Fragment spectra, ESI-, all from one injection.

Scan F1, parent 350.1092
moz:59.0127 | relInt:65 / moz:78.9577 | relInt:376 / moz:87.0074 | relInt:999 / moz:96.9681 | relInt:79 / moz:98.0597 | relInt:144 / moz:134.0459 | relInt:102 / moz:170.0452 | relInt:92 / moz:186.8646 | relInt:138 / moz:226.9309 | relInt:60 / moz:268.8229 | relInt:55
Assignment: Peaks explained: 170.0452 C7H8NO4-, 98.0597 C5H8NO-, 87.0074 C3H3O3-, 59.0127 C2H3O2-. Ion C13H20NO10-, likely [M-H]- of C13H21NO10; structure open. Likely class: Organooxygen compounds. Estimated probability 0.95.
Ranked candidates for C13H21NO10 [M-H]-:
- N-Acetyl-9-O-acetylneuraminic acid, CC(=O)NC1C(O)CC(O)(C(=O)O)OC1C(O)C(O)COC(C)=O 30%
- 7-O-Acetyl-N-acetylneuraminic acid, CC(=O)NC1C(O)CC(O)(C(=O)O)OC1C(OC(C)=O)C(O)CO 8%
- CC(=O)NC1C(O)CC(O)(C(=O)O)OC1C(=O)C(O)C(O)C(C)O 4%
- CC(=O)NC(C(O)CC(=O)C(=O)O)C(O)C(O)C(O)COC(C)=O 4%
- CC(=O)N(C(C)=O)C1C(O)CC(O)(C(=O)O)OC1C(O)C(O)CO 4%
- something else 50%

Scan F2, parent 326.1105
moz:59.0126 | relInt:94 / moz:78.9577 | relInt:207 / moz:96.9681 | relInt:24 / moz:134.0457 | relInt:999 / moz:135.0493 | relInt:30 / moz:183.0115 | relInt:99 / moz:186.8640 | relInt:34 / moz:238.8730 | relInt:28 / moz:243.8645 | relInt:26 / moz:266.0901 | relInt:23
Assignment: Ion formula C12H16N5O6-; adduct and structure open. Estimated probability 1.00.
Ranked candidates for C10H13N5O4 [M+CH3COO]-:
- Adenosine, Nc1ncnc2c1ncn2C1OC(CO)C(O)C1O 23%
- something else 77%

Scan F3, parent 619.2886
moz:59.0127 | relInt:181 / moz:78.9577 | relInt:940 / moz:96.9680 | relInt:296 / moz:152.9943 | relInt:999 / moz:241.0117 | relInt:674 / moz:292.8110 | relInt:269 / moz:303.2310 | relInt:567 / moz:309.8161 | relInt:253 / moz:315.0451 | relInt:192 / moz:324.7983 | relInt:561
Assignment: [M-H]- of LPI 20:4, C29H49O12P (rule-based lipid annotation).

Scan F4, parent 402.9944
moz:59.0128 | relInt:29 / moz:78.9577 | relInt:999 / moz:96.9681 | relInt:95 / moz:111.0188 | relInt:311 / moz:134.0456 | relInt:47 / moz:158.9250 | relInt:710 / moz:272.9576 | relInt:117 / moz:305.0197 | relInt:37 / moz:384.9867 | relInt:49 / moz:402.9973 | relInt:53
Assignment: Peaks explained: 111.0188 C4H3N2O2-, 78.9577 O3P-. Ion formula C9H13N2O12P2-; adduct and structure open. Likely class: Pyrimidine nucleotides. Estimated probability 1.00.

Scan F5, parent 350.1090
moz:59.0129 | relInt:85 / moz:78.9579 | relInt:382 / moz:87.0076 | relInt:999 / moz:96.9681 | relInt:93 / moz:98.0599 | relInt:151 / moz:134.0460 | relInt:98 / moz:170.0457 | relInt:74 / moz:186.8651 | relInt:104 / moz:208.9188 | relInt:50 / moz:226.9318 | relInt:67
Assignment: Main product ions: 98.0599 C5H8NO-, 87.0076 C3H3O3-, 59.0129 C2H3O2-. Ion C13H20NO10-, likely [M-H]- of C13H21NO10; structure open. Likely class: Organooxygen compounds. Estimated probability 0.95.
Ranked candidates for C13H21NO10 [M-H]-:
- N-Acetyl-9-O-acetylneuraminic acid, CC(=O)NC1C(O)CC(O)(C(=O)O)OC1C(O)C(O)COC(C)=O 30%
- 7-O-Acetyl-N-acetylneuraminic acid, CC(=O)NC1C(O)CC(O)(C(=O)O)OC1C(OC(C)=O)C(O)CO 8%
- CC(=O)NC1C(O)CC(O)(C(=O)O)OC1C(=O)C(O)C(O)C(C)O 4%
- CC(=O)NC(C(O)CC(=O)C(=O)O)C(O)C(O)C(O)COC(C)=O 4%
- CC(=O)N(C(C)=O)C1C(O)CC(O)(C(=O)O)OC1C(O)C(O)CO 4%
- something else 50%

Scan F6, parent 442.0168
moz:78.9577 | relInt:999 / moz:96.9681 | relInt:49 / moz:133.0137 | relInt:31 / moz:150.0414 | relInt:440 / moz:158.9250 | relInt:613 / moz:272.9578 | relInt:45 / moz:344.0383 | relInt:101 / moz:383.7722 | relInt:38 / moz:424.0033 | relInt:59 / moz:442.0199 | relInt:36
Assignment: Fragments: 344.0383 C10H11N5O7P-, 150.0414 C5H4N5O-, 78.9577 O3P-. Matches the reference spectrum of Guanosine diphosphate. Formula C10H15N5O11P2, ion [M-H]-, structure O=P(O)(O)OP(=O)(O)OCC1OC(n2cnc3c(=O)[nH]c(N)nc32)C(O)C1O. Class: Nucleosides, nucleotides, and analogues > Purine nucleotides.

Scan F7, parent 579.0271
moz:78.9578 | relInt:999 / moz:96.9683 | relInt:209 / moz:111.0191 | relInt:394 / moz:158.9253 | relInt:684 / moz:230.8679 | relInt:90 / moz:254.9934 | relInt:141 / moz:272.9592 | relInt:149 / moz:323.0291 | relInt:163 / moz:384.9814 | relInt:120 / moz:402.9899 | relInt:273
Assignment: Characteristic ions: 78.9578 metaphosphate. Neutral formula C15H22N2O18P2 ([M-H]-); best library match Uridine 5'-diphosphoglucuronic acid, SMILES O=C(O)C1OC(OP(=O)(O)OP(=O)(O)OCC2OC(n3ccc(=O)[nH]c3=O)C(O)C2O)C(O)C(O)C1O. Isomers are not excluded. Compound class: Nucleosides, nucleotides, and analogues > Pyrimidine nucleotides.

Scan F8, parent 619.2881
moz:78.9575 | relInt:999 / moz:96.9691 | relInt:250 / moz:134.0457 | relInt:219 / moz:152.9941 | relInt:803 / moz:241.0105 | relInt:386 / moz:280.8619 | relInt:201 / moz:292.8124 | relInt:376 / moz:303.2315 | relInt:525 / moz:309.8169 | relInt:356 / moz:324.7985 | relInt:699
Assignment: Main product ions: 303.2315 C20H31O2-, 152.9941 C3H6O5P-, 78.9575 O3P-. LPI 20:4, C29H49O12P, [M-H]-; lysophosphatidylinositol by its class-specific fragments.

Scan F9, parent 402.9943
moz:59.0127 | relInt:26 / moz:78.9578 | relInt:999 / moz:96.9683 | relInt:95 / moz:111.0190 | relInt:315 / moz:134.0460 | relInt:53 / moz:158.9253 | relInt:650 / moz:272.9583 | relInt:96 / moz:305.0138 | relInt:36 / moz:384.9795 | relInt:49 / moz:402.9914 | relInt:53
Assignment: Peaks explained: 111.0190 C4H3N2O2-, 96.9683 H2O4P-, 78.9578 O3P-. Neutral formula C9H14N2O12P2 ([M-H]-); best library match Uridine 5'-diphosphate, SMILES O=c1ccn(C2OC(COP(=O)(O)OP(=O)(O)O)C(O)C2O)c(=O)[nH]1. Class: Nucleosides, nucleotides, and analogues / Pyrimidine nucleotides. May be an in-source fragment of F7.

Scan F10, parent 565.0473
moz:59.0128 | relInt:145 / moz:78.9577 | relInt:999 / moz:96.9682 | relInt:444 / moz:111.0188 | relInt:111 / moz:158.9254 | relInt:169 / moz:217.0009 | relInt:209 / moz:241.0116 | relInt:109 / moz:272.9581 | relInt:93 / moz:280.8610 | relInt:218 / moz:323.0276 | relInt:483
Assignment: Ion C15H23N2O17P2-, likely [M-H]- of C15H24N2O17P2; structure open. Likely class: Pyrimidine nucleotides. Estimated probability 0.99.
Ranked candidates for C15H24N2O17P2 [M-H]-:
- Uridine diphosphate glucose, O=c1nc(O)ccn1C1OC(COP(=O)(O)OP(=O)(O)OC2OC(CO)C(O)C(O)C2O)C(O)C1O 12%
- O=c1ccn(C2OC(COP(=O)(O)OP(=O)(O)OC3OC(C(O)CO)C(O)C3O)C(O)C2O)c(=O)[nH]1 3%
- something else 85%

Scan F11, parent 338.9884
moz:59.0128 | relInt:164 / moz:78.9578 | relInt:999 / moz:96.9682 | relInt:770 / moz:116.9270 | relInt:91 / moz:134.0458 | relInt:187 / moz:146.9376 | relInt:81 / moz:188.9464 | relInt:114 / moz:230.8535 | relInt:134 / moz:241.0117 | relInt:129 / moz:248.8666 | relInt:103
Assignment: Peaks explained: 96.9682 H2O4P-, 78.9578 O3P-, 59.0128 C2H3O2-. Ion C6H13O12P2-, likely [M-H]- of C6H14O12P2; structure open. Likely class: Organooxygen compounds. Estimated probability 0.95.
Ranked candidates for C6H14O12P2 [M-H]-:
- Fructose 2,6-bisphosphate, O=P(O)(O)OCC1OC(CO)(OP(=O)(O)O)C(O)C1O 30%
- O=P(O)(O)OC1C(O)OC(CO)C(O)C1OP(=O)(O)O 16%
- 1,6-di-O-phosphono-fructose, O=C(COP(=O)(O)O)C(O)C(O)C(O)COP(=O)(O)O 8%
- Fosfructose, O=P(O)(O)OCC1OC(O)(COP(=O)(O)O)C(O)C1O 7%
- Glucose-1,6-diphosphate, O=P(O)(O)OCC1OC(OP(=O)(O)O)C(O)C(O)C1O 6%
- something else 33%

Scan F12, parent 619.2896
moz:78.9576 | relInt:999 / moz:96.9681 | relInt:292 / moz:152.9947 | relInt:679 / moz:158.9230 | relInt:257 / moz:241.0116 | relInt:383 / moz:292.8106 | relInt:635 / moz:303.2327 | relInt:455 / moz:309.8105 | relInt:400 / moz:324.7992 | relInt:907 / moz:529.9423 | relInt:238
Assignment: Fragments: 152.9947 C3H6O5P-, 96.9681 H2O4P-, 78.9576 O3P-. Lipid: LPI 20:4 (C29H49O12P, [M-H]-).

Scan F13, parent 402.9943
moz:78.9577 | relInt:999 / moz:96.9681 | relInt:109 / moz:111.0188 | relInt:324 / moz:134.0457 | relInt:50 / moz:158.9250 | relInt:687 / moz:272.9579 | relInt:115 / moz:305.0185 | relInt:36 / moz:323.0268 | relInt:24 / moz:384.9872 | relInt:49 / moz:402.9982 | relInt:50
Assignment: C9H14N2O12P2, seen as [M-H]-. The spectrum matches Uridine 5'-diphosphate, O=c1ccn(C2OC(COP(=O)(O)OP(=O)(O)O)C(O)C2O)c(=O)[nH]1 (MSI level 2). Compound class: Pyrimidine nucleotides.

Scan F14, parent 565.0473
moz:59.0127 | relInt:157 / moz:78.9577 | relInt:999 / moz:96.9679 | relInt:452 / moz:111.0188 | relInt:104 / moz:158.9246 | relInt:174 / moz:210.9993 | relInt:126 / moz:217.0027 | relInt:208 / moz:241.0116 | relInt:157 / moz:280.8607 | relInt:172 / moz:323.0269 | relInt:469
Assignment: Assigned ions: 217.0027 C4H11O6P2-, 96.9679 H2O4P-, 78.9577 O3P-, 59.0127 C2H3O2-. Ion C15H23N2O17P2-, likely [M-H]- of C15H24N2O17P2; structure open. Likely class: Pyrimidine nucleotides. Estimated probability 0.99.
Ranked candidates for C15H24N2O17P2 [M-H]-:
- Uridine diphosphate glucose, O=c1nc(O)ccn1C1OC(COP(=O)(O)OP(=O)(O)OC2OC(CO)C(O)C(O)C2O)C(O)C1O 12%
- O=c1ccn(C2OC(COP(=O)(O)OP(=O)(O)OC3OC(C(O)CO)C(O)C3O)C(O)C2O)c(=O)[nH]1 3%
- something else 85%

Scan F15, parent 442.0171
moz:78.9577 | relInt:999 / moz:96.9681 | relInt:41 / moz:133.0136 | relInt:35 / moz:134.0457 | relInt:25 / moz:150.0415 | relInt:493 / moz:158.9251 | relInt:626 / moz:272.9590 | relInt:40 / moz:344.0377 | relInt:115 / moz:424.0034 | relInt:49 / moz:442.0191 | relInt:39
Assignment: Diagnostic: 78.9577 metaphosphate. [M-H]-, C10H15N5O11P2, Nc1nc2c(ncn2C2OC(COP(=O)(O)OP(=O)(O)O)C(O)C2O)c(=O)[nH]1, Guanosine diphosphate [level 2]. Class: Purine nucleotides.

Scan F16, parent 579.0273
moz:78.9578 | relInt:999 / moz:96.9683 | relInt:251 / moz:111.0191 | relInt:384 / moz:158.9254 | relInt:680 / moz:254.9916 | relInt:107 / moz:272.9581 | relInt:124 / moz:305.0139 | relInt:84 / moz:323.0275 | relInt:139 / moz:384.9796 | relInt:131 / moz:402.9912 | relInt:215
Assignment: Characteristic ions: 78.9578 metaphosphate. Level 2: Uridine 5'-diphosphoglucuronic acid | C15H22N2O18P2 | [M-H]- | O=C(O)C1OC(OP(=O)(O)OP(=O)(O)OCC2OC(n3ccc(=O)[nH]c3=O)C(O)C2O)C(O)C(O)C1O Isomers are not excluded. Class: Pyrimidine nucleotides.

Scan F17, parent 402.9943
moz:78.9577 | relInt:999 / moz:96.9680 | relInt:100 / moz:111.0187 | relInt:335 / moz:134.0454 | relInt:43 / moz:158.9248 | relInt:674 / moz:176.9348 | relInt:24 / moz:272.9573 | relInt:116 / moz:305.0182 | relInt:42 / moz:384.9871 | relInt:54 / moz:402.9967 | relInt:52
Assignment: Peaks explained: 111.0187 C4H3N2O2-, 96.9680 H2O4P-, 78.9577 O3P-. Ion formula C9H13N2O12P2-; adduct and structure open. Likely class: Pyrimidine nucleotides. Estimated probability 1.00.

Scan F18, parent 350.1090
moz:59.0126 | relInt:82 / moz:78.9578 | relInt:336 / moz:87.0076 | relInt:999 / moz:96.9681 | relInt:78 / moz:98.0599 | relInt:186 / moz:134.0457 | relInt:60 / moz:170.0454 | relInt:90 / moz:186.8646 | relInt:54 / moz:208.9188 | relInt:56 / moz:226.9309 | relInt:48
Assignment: Assigned ions: 170.0454 C7H8NO4-, 98.0599 C5H8NO-, 87.0076 C3H3O3-, 59.0126 C2H3O2-. Ion C13H20NO10-, likely [M-H]- of C13H21NO10; structure open. Likely class: Organooxygen compounds. Estimated probability 0.95.
Ranked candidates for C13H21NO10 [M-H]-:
- N-Acetyl-9-O-acetylneuraminic acid, CC(=O)NC1C(O)CC(O)(C(=O)O)OC1C(O)C(O)COC(C)=O 30%
- 7-O-Acetyl-N-acetylneuraminic acid, CC(=O)NC1C(O)CC(O)(C(=O)O)OC1C(OC(C)=O)C(O)CO 8%
- CC(=O)NC1C(O)CC(O)(C(=O)O)OC1C(=O)C(O)C(O)C(C)O 4%
- CC(=O)NC(C(O)CC(=O)C(=O)O)C(O)C(O)C(O)COC(C)=O 4%
- CC(=O)N(C(C)=O)C1C(O)CC(O)(C(=O)O)OC1C(O)C(O)CO 4%
- something else 50%

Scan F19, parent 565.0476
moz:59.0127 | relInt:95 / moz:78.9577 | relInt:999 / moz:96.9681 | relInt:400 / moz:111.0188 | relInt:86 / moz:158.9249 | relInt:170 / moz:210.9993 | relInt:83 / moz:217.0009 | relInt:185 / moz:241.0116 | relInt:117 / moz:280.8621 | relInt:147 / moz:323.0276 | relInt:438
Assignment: Fragments: 323.0276 C7H17O10P2-, 217.0009 C6H6N2O5P-, 111.0188 C4H3N2O2-, 96.9681 H2O4P-, 78.9577 O3P-, 59.0127 C2H3O2-. Ion C15H23N2O17P2-, likely [M-H]- of C15H24N2O17P2; structure open. Likely class: Pyrimidine nucleotides. Estimated probability 0.99.
Ranked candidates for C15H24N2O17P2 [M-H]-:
- Uridine diphosphate glucose, O=c1nc(O)ccn1C1OC(COP(=O)(O)OP(=O)(O)OC2OC(CO)C(O)C(O)C2O)C(O)C1O 12%
- O=c1ccn(C2OC(COP(=O)(O)OP(=O)(O)OC3OC(C(O)CO)C(O)C3O)C(O)C2O)c(=O)[nH]1 3%
- something else 85%

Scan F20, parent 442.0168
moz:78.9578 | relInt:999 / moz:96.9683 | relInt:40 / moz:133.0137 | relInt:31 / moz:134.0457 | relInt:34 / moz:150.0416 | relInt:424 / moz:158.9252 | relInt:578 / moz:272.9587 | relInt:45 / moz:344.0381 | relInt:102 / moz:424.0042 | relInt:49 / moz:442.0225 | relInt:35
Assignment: Assigned ions: 424.0042 C10H12N5O10P2-, 344.0381 C10H11N5O7P-, 150.0416 C5H4N5O-, 78.9578 O3P-. Level 2: Guanosine diphosphate | C10H15N5O11P2 | [M-H]- | Nc1nc2c(ncn2C2OC(COP(=O)(O)OP(=O)(O)O)C(O)C2O)c(=O)[nH]1. Belongs to Purine nucleotides.

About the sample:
Source given for the study: Rattus norvegicus
MS platform: Thermo Q Exactive HF-X Orbitrap
Preparation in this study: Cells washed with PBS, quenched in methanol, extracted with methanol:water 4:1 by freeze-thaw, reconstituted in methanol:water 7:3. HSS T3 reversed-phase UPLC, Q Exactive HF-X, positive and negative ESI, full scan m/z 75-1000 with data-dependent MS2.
Method: negative ion mode, reversed phase HSS T3
Sample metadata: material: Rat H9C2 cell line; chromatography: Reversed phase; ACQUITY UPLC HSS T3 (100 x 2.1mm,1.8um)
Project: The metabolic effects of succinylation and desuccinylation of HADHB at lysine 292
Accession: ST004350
